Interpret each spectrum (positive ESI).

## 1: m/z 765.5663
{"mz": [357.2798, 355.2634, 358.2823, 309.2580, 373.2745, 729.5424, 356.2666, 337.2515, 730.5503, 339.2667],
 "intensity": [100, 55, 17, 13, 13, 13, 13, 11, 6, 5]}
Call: Ion formula probably C48H77O7+. Confidence 0.51. It comes off at 12.3 min.
Structure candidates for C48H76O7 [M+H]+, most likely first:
CC(CCC(=O)OC1CCC2(C)C(CCC3C2CC(O)C2(C)C(C(C)CCC(=O)O)CCC32)C1)C1CCC2C3CCC4CC(O)CCC4(C)C3CC(=O)C12C (0.15)
not listed (0.85)
Peak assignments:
309.2580: C23H33+
337.2515: C24H33O+
355.2634: C24H35O2+
357.2798: C24H37O2+
373.2745: C24H37O3+

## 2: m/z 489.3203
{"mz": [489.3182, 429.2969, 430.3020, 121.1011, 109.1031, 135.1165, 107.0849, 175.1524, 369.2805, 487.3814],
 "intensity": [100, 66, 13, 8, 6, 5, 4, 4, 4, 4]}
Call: Likely formula C27H46O6 ([M+Na]+, ion C27H46NaO6+). Class: Prenol lipids. Confidence 0.93. It comes off at 13.2 min.
Structure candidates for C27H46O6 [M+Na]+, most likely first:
CC(=O)OCCC(CCCC1(C)C(C)CCC2(C)C(COC(C)=O)CCCC12)COC(C)=O (in silico) (0.11)
CC(=O)OCCC(C)CCC1(C)C(C)C(OC(C)=O)C(OC(C)=O)C2C(C)(C)CCCC21C (in silico) (0.05)
not listed (0.84)
Peak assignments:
107.0849: C8H11+
121.1011: C9H13+
135.1165: C10H15+
369.2805: C25H37O2+
429.2969: C25H42NaO4+
489.3182: C27H46NaO6+ (precursor)

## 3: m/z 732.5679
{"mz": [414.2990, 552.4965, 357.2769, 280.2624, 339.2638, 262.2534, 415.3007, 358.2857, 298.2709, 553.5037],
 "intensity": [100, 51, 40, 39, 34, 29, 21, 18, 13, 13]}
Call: No confident match or formula. It comes off at 13.4 min.

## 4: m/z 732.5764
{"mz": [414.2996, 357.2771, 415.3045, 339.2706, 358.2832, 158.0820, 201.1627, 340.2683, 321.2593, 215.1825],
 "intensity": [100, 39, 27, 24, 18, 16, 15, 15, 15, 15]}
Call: Not annotated. It comes off at 13.4 min.

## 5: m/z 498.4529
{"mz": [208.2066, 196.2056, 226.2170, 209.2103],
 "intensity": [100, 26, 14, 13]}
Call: Composition C30H60NO4+; not identified further. Confidence 0.99. It comes off at 14.0 min.
Peak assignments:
196.2056: C13H26N+
208.2066: C14H26N+
226.2170: C14H28NO+

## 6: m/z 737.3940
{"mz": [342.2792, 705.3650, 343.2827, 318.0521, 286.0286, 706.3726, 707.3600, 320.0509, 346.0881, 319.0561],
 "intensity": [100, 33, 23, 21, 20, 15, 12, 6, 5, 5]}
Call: Best formula C41H49FN8O4 as [M+H]+; not identified further. It comes off at 14.2 min.
Peak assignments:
346.0881: C21H13FNO3+
705.3650: C40H46FN8O3+
706.3726: C40H47FN8O3+•
707.3600: C40H46FN7O4+•

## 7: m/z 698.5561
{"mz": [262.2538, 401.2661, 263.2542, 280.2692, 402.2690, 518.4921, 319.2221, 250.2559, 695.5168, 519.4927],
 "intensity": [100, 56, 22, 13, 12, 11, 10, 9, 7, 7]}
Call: [M+H]+ of HexCer 34:2;O2, C40H75NO8. Confidence 0.91. It comes off at 14.7 min.
Peak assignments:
262.2538: C18H32N+
518.4921: C34H64NO2+
519.4927: C38H63+

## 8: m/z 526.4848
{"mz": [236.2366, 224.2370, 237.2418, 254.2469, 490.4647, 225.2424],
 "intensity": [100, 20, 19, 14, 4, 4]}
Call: Composition C32H64NO4+; not identified further. Confidence 1.00. It comes off at 15.2 min.
Peak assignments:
224.2370: C15H30N+
236.2366: C16H30N+

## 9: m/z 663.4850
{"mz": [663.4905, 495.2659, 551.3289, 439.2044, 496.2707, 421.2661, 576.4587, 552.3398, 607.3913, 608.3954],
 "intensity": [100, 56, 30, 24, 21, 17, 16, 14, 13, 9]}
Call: No annotation. It comes off at 15.6 min.

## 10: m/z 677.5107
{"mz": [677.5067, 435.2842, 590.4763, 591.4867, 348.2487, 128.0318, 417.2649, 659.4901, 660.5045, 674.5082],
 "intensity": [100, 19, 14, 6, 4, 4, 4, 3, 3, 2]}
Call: Likely formula C37H70N2O7 ([M+Na]+, ion C37H70N2NaO7+). Class: Carboxylic acids and derivatives. Confidence 0.93. It comes off at 16.0 min.
Structure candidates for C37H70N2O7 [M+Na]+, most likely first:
CC(C)CCCCCCCCCCCC(=O)OC(CCCCCCCCCCCC(C)C)CC(=O)NCC(=O)NC(CO)C(=O)O (0.48)
NAGlySer 15:0/17:0, CCCCCCCCCCCCCCC(=O)OC(CCCCCCCC)CCCCCCCC(=O)NCC(=O)NC(CO)C(=O)O (0.07)
CCCC(C)CCCCCCCCCC(CC(=O)NCC(=O)NC(CO)C(=O)O)OC(=O)CCCCCCCCCCCC(C)C (0.05)
not listed (0.40)
Peak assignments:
128.0318: C3H7NNaO3+
435.2842: C22H40N2NaO5+
660.5045: C37H69N2NaO6+•

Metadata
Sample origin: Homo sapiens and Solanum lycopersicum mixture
Mass spectrometer: maXis
Serum percent: 0
Material: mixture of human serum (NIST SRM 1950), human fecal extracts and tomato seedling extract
Extract: 70/30 methanol/water, SPE Oasis HLB
Study: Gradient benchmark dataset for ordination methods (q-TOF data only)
